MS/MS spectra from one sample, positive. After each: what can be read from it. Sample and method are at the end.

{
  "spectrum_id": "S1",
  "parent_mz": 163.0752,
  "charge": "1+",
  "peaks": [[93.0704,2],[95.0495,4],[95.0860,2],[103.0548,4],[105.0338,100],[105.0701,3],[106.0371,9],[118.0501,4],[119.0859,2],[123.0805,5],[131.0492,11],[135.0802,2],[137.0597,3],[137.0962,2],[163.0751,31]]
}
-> The ion is C10H11O2+. May be an in-source fragment. Estimated probability 1.00. Eluted at 0.1 min.
Peaks:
m/z 163.0751 C10H11O2+ (precursor)
m/z 131.0492 C9H7O+
m/z 105.0338 C7H5O+

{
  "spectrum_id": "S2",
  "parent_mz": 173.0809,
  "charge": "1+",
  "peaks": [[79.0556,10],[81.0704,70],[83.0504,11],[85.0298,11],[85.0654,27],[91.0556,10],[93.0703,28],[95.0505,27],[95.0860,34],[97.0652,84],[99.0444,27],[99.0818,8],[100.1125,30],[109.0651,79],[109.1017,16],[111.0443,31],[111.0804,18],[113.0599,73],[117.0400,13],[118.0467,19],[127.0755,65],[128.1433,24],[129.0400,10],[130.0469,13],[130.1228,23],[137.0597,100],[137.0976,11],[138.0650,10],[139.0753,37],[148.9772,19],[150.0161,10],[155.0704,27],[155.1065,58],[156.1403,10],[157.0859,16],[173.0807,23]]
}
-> The ion is C8H13O4+. Estimated probability 1.00. Eluted at 1.2 min.
Peaks:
m/z 173.0807 C8H13O4+ (precursor)
m/z 155.0704 C8H11O3+
m/z 137.0597 C8H9O2+
m/z 127.0755 C7H11O2+
m/z 113.0599 C6H9O2+
m/z 111.0804 C7H11O+
m/z 111.0443 C6H7O2+
m/z 109.0651 C7H9O+
m/z 99.0444 C5H7O2+
m/z 97.0652 C6H9O+
m/z 95.0860 C7H11+
m/z 93.0703 C7H9+
m/z 85.0654 C5H9O+
m/z 81.0704 C6H9+

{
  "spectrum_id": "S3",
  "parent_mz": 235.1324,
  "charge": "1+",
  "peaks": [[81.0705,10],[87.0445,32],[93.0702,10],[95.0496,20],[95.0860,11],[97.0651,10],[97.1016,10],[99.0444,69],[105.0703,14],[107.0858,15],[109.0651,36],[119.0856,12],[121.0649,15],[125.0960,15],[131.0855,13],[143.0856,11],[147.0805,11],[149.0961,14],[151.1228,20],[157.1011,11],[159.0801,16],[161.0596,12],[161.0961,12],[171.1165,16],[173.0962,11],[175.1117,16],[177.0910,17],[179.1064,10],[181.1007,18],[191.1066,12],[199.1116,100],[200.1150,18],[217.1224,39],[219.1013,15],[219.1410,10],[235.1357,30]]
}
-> The ion is C14H19O3+. Estimated probability 1.00. Eluted at 2.2 min.
Peaks:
m/z 235.1357 C14H19O3+ (precursor)
m/z 219.1013 C13H15O3+
m/z 217.1224 C14H17O2+
m/z 199.1116 C14H15O+
m/z 191.1066 C12H15O2+
m/z 181.1007 C14H13+
m/z 179.1064 C11H15O2+
m/z 177.0910 C11H13O2+
m/z 175.1117 C12H15O+
m/z 173.0962 C12H13O+
m/z 171.1165 C13H15+
m/z 161.0961 C11H13O+
m/z 161.0596 C10H9O2+
m/z 159.0801 C11H11O+
m/z 157.1011 C12H13+
m/z 147.0805 C10H11O+
m/z 143.0856 C11H11+
m/z 131.0855 C10H11+
m/z 121.0649 C8H9O+
m/z 119.0856 C9H11+
m/z 109.0651 C7H9O+
m/z 107.0858 C8H11+
m/z 105.0703 C8H9+
m/z 99.0444 C5H7O2+
m/z 97.1016 C7H13+
m/z 97.0651 C6H9O+
m/z 95.0860 C7H11+
m/z 95.0496 C6H7O+
m/z 93.0702 C7H9+
m/z 87.0445 C4H7O2+
m/z 81.0705 C6H9+

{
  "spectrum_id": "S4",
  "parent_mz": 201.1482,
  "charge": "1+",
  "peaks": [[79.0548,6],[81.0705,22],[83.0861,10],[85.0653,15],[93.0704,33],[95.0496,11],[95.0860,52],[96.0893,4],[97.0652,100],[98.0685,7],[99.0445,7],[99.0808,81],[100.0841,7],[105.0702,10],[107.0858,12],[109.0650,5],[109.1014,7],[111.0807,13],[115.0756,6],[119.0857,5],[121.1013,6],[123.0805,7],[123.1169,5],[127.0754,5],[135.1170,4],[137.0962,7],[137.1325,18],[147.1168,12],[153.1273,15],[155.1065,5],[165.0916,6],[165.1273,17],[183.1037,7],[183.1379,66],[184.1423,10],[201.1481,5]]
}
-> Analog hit: 3-Hydroxydecanoic acid | CCCCCCCC(O)CC(=O)O | [M+H-H2O]+ | delta +30.0106 | +CH2O. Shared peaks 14, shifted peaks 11. Ion formula C11H21O3+. The formula is firmer than the structure. Eluted at 1.9 min.
Peaks:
m/z 201.1481 C11H21O3+ (precursor)
m/z 183.1379 C11H19O2+
m/z 165.1273 C11H17O+
m/z 153.1273 C10H17O+
m/z 137.0962 C9H13O+
m/z 135.1170 C10H15+
m/z 127.0754 C7H11O2+
m/z 119.0857 C9H11+
m/z 115.0756 C6H11O2+
m/z 111.0807 C7H11O+
m/z 109.1014 C8H13+
m/z 109.0650 C7H9O+
m/z 107.0858 C8H11+
m/z 99.0808 C6H11O+
m/z 99.0445 C5H7O2+
m/z 97.0652 C6H9O+
m/z 95.0860 C7H11+
m/z 93.0704 C7H9+
m/z 85.0653 C5H9O+
m/z 83.0861 C6H11+
m/z 81.0705 C6H9+
m/z 79.0548 C6H7+

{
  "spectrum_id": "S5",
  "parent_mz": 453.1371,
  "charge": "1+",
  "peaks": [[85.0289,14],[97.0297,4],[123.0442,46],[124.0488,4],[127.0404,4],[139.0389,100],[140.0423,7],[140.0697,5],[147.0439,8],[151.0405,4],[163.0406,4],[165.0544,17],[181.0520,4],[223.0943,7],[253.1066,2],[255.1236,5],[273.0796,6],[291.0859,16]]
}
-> C21H25O11+; most likely C21H24O11 as [M+H]+. No structure assigned. Class: Flavonoids. Estimated probability 0.98. Eluted at 1.6 min.
Structure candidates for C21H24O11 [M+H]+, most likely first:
Catechin 7-O-glucopyranoside, OCC1OC(Oc2cc(O)c3c(c2)OC(c2ccc(O)c(O)c2)C(O)C3)C(O)C(O)C1O, p=0.50
Catechin-5-O-glucoside, OCC1OC(Oc2cc(O)cc3c2CC(O)C(c2ccc(O)c(O)c2)O3)C(O)C(O)C1O, p=0.17
Catechin 4'-O-glucopyranoside, OCC1OC(Oc2ccc(C3Oc4cc(O)cc(O)c4CC3O)cc2O)C(O)C(O)C1O, p=0.07
Catechin 3'-glucoside, OCC1OC(Oc2cc(C3Oc4cc(O)cc(O)c4CC3O)ccc2O)C(O)C(O)C1O, p=0.05
not listed, p=0.21
Peaks:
m/z 291.0859 C15H15O6+
m/z 255.1236 C13H19O5+
m/z 165.0544 C9H9O3+
m/z 147.0439 C9H7O2+
m/z 139.0389 C7H7O3+
m/z 123.0442 C7H7O2+
m/z 85.0289 C4H5O2+

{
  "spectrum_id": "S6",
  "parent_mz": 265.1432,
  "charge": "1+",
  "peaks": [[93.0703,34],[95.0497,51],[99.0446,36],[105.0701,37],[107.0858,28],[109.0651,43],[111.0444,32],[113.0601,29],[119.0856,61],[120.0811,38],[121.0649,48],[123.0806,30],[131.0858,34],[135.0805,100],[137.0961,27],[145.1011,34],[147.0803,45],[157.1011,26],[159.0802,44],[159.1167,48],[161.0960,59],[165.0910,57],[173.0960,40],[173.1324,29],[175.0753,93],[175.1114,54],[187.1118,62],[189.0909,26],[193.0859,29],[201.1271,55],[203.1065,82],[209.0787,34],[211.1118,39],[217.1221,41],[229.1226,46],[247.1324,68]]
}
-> Unknown. Eluted at 1.5 min.

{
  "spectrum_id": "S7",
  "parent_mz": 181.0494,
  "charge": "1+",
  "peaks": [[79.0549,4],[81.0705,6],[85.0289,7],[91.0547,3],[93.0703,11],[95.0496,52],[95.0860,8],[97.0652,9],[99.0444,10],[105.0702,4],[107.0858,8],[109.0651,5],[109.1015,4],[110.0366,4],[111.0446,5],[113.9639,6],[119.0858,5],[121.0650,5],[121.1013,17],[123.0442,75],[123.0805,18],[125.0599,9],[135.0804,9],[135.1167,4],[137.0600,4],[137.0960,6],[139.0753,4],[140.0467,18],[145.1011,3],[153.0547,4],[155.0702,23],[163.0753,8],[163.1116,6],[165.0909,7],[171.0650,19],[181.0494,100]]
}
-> The ion is C9H9O4+. May be an in-source fragment. Estimated probability 1.00. Eluted at 2.3 min.
Peaks:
m/z 181.0494 C9H9O4+ (precursor)
m/z 153.0547 C8H9O3+
m/z 140.0467 C7H8O3+•
m/z 137.0600 C8H9O2+
m/z 125.0599 C7H9O2+
m/z 123.0442 C7H7O2+
m/z 111.0446 C6H7O2+
m/z 109.0651 C7H9O+
m/z 99.0444 C5H7O2+
m/z 97.0652 C6H9O+
m/z 95.0496 C6H7O+
m/z 93.0703 C7H9+
m/z 91.0547 C7H7+
m/z 85.0289 C4H5O2+
m/z 81.0705 C6H9+
m/z 79.0549 C6H7+

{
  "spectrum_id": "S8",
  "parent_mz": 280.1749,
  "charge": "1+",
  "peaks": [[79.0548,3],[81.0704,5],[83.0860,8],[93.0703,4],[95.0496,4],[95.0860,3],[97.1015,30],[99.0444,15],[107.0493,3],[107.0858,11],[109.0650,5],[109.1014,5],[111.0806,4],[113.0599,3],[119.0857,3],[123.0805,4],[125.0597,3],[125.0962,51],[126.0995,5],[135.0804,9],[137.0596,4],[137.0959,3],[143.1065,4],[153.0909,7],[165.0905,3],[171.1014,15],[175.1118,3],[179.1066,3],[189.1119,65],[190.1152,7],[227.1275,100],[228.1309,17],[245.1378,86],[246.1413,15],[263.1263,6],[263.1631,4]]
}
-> C12H26NO6+; most likely C12H22O6 as [M+NH4]+. No structure assigned. Estimated probability 0.98. Eluted at 2.7 min.
Peaks:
m/z 245.1378 C12H21O5+
m/z 227.1275 C12H19O4+
m/z 189.1119 C9H17O4+
m/z 171.1014 C9H15O3+
m/z 143.1065 C8H15O2+
m/z 109.1014 C8H13+
m/z 109.0650 C7H9O+
m/z 107.0858 C8H11+
m/z 99.0444 C5H7O2+
m/z 97.1015 C7H13+
m/z 95.0496 C6H7O+
m/z 93.0703 C7H9+
m/z 83.0860 C6H11+
m/z 81.0704 C6H9+

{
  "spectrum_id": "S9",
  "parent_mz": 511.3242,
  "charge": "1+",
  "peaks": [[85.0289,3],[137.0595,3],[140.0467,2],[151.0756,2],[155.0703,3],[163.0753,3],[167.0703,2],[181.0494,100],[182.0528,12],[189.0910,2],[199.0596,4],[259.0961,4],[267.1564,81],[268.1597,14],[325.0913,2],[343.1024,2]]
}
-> The ion is C26H48NaO8+. Estimated probability 0.98. Eluted at 2.6 min.
Peaks:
m/z 267.1564 C13H24NaO4+
m/z 199.0596 C9H11O5+
m/z 181.0494 C9H9O4+

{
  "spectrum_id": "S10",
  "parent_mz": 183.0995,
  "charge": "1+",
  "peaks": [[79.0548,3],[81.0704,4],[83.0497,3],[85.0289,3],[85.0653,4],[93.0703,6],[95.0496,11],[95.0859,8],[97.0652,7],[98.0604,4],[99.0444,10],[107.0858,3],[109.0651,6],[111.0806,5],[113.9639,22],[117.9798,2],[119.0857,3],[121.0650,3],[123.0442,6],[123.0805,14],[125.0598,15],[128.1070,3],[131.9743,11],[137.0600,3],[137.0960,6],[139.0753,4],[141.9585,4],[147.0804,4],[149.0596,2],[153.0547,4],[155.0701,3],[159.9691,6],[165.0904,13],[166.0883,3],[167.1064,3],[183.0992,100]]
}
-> C6H11N6O+ fits the precursor and fragments; [M+H]+ of C6H10N6O. Structure not assigned. Eluted at 1.1 min.

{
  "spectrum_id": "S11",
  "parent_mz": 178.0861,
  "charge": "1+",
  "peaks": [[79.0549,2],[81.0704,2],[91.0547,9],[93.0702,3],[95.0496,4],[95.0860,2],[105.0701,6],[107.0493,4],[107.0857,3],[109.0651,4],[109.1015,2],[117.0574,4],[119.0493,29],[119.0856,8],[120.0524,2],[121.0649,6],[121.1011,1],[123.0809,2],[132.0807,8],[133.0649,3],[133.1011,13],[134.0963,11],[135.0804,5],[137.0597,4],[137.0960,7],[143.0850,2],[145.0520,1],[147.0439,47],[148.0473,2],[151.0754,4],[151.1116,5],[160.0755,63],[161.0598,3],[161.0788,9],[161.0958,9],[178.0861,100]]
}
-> C10H12NO2+; most likely C10H11NO2 as [M+H]+. No structure assigned. Estimated probability 0.87. Eluted at 1.7 min.
Peaks:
m/z 178.0861 C10H12NO2+ (precursor)
m/z 161.0598 C10H9O2+
m/z 160.0755 C10H10NO+
m/z 151.0754 C9H11O2+
m/z 147.0439 C9H7O2+
m/z 137.0597 C8H9O2+
m/z 134.0963 C9H12N+
m/z 133.0649 C9H9O+
m/z 132.0807 C9H10N+
m/z 121.0649 C8H9O+
m/z 119.0856 C9H11+
m/z 119.0493 C8H7O+
m/z 109.0651 C7H9O+
m/z 107.0857 C8H11+
m/z 107.0493 C7H7O+
m/z 105.0701 C8H9+
m/z 95.0496 C6H7O+
m/z 93.0702 C7H9+
m/z 91.0547 C7H7+

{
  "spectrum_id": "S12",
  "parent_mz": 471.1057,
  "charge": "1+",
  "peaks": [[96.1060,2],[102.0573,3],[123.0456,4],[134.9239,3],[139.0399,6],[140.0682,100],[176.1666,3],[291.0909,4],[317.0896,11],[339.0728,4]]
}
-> Unassigned. Eluted at 1.1 min.

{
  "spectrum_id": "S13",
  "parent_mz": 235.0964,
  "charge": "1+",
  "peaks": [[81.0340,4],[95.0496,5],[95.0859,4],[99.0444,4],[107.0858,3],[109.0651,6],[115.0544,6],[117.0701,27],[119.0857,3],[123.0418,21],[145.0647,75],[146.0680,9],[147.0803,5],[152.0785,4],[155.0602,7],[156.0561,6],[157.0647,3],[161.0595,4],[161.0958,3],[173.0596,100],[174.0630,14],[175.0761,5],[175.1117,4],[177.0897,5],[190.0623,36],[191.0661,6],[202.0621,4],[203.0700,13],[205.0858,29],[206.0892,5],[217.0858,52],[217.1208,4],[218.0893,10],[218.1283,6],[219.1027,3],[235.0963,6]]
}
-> The ion is C13H15O4+. Estimated probability 1.00. Eluted at 2.7 min.
Peaks:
m/z 235.0963 C13H15O4+ (precursor)
m/z 217.0858 C13H13O3+
m/z 205.0858 C12H13O3+
m/z 203.0700 C12H11O3+
m/z 190.0623 C11H10O3+•
m/z 175.0761 C11H11O2+
m/z 173.0596 C11H9O2+
m/z 161.0595 C10H9O2+
m/z 147.0803 C10H11O+
m/z 145.0647 C10H9O+
m/z 117.0701 C9H9+
m/z 115.0544 C9H7+
m/z 109.0651 C7H9O+
m/z 95.0496 C6H7O+

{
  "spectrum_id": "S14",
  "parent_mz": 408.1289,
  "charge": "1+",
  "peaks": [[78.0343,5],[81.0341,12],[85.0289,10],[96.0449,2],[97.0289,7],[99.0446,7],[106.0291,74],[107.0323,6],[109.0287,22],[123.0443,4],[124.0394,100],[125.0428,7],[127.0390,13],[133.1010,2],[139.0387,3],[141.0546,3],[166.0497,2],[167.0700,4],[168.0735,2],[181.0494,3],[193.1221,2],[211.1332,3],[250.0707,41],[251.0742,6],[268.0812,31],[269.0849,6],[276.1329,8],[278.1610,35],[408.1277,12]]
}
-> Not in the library, but it fragments like Poliothrysoside (O=C(OCC1OC(Oc2ccc(O)cc2CO)C(O)C(O)C1O)c1ccccc1) offset by +0.9952 = +N -CH. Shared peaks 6, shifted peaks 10. That gives C19H21NO9 ([M+H]+). Treat the relationship as a lead only. Eluted at 2.1 min.
Peaks:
m/z 408.1277 C19H22NO9+ (precursor)
m/z 268.0812 C12H14NO6+
m/z 250.0707 C12H12NO5+
m/z 166.0497 C8H8NO3+
m/z 141.0546 C7H9O3+
m/z 127.0390 C6H7O3+
m/z 124.0394 C6H6NO2+
m/z 123.0443 C7H7O2+
m/z 109.0287 C6H5O2+
m/z 106.0291 C6H4NO+
m/z 97.0289 C5H5O2+
m/z 96.0449 C5H6NO+
m/z 85.0289 C4H5O2+
m/z 81.0341 C5H5O+
m/z 78.0343 C5H4N+

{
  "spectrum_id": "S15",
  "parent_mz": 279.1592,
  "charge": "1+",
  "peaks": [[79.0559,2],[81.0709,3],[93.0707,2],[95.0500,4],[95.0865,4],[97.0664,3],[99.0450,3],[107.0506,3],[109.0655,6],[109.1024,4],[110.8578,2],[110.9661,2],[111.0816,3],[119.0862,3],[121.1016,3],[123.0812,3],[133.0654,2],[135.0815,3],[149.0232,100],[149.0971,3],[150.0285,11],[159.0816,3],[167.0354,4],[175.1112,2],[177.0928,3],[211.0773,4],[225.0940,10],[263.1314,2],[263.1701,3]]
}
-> C16H23O4+; most likely C16H22O4 as [M+H]+. No structure assigned. Class: Benzene and substituted derivatives. Estimated probability 0.97. Eluted at 0.2 min.
Structure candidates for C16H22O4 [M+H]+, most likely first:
Dibutyl phthalate, CCCCOC(=O)c1ccccc1C(=O)OCCCC, p=0.09
Diisobutyl phthalate, CC(C)COC(=O)c1ccccc1C(=O)OCC(C)C, p=0.08
Octyl hydrogen phthalate, CCCCCCCCOC(=O)c1ccccc1C(=O)O, p=0.07
not listed, p=0.76
Peaks:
m/z 149.0232 C8H5O3+
m/z 109.0655 C7H9O+
m/z 95.0500 C6H7O+

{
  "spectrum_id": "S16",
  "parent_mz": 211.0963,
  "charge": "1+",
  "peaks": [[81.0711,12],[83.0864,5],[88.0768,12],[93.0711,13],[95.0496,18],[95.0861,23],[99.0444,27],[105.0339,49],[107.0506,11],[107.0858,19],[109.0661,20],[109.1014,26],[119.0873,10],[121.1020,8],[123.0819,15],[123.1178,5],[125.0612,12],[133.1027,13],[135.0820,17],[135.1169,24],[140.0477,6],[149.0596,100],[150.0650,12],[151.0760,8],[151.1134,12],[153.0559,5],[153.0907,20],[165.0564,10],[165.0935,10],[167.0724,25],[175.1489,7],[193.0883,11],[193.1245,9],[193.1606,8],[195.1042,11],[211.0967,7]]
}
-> C11H15O4+; most likely C11H14O4 as [M+H]+. No structure assigned. Class: Benzene and substituted derivatives. Estimated probability 0.94. Eluted at 0.2 min.
Structure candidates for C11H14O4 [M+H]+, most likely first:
2-(2-Hydroxyethoxy)ethyl benzoate, O=C(OCCOCCO)c1ccccc1, p=0.31
not listed, p=0.69
Peaks:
m/z 211.0967 C11H15O4+ (precursor)
m/z 151.0760 C9H11O2+
m/z 149.0596 C9H9O2+
m/z 123.1178 C9H15+
m/z 109.1014 C8H13+
m/z 107.0858 C8H11+
m/z 105.0339 C7H5O+
m/z 99.0444 C5H7O2+
m/z 95.0861 C7H11+
m/z 95.0496 C6H7O+
m/z 83.0864 C6H11+

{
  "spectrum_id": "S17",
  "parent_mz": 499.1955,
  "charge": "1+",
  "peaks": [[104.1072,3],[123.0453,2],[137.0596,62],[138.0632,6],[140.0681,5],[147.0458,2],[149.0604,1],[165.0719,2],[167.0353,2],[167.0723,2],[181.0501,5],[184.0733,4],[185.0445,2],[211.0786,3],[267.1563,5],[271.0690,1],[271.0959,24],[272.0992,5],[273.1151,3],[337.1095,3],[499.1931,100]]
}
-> C25H32NaO9+; most likely C25H32O9 as [M+Na]+. No structure assigned. Estimated probability 0.94. Eluted at 2.3 min.
Peaks:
m/z 499.1931 C25H32NaO9+ (precursor)
m/z 271.0959 C16H15O4+
m/z 267.1563 C13H24NaO4+
m/z 181.0501 C9H9O4+
m/z 137.0596 C8H9O2+

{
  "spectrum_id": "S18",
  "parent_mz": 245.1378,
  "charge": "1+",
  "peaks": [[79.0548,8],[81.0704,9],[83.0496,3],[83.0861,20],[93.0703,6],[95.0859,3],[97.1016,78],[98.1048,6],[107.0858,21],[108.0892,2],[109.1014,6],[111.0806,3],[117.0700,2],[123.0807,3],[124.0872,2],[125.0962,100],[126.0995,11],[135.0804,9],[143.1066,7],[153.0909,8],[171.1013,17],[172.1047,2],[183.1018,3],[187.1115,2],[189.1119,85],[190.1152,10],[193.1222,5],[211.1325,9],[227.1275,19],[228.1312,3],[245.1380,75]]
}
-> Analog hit: Azelaic acid | O=C(O)CCCCCCCC(=O)O | [M+H]+ | delta +56.0262 | +C3H4O. 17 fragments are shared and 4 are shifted. That gives C12H20O5 ([M+H]+). The link is tentative. Eluted at 2.5 min.
Peaks:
m/z 245.1380 C12H21O5+ (precursor)
m/z 227.1275 C12H19O4+
m/z 189.1119 C9H17O4+
m/z 171.1013 C9H15O3+
m/z 143.1066 C8H15O2+
m/z 117.0700 C9H9+
m/z 111.0806 C7H11O+
m/z 109.1014 C8H13+
m/z 107.0858 C8H11+
m/z 97.1016 C7H13+
m/z 93.0703 C7H9+
m/z 83.0861 C6H11+
m/z 83.0496 C5H7O+
m/z 81.0704 C6H9+
m/z 79.0548 C6H7+

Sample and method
Source given for the study: drinking fountain
Instrument: Q Exactive
Preparation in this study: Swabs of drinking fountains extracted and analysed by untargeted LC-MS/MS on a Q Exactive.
Material: drinking fountain swab
Setting: public drinking fountain
Title: Wide MS Course Human Habitat Group 5
Tags: Metabolomics, Meta-metabolimcs
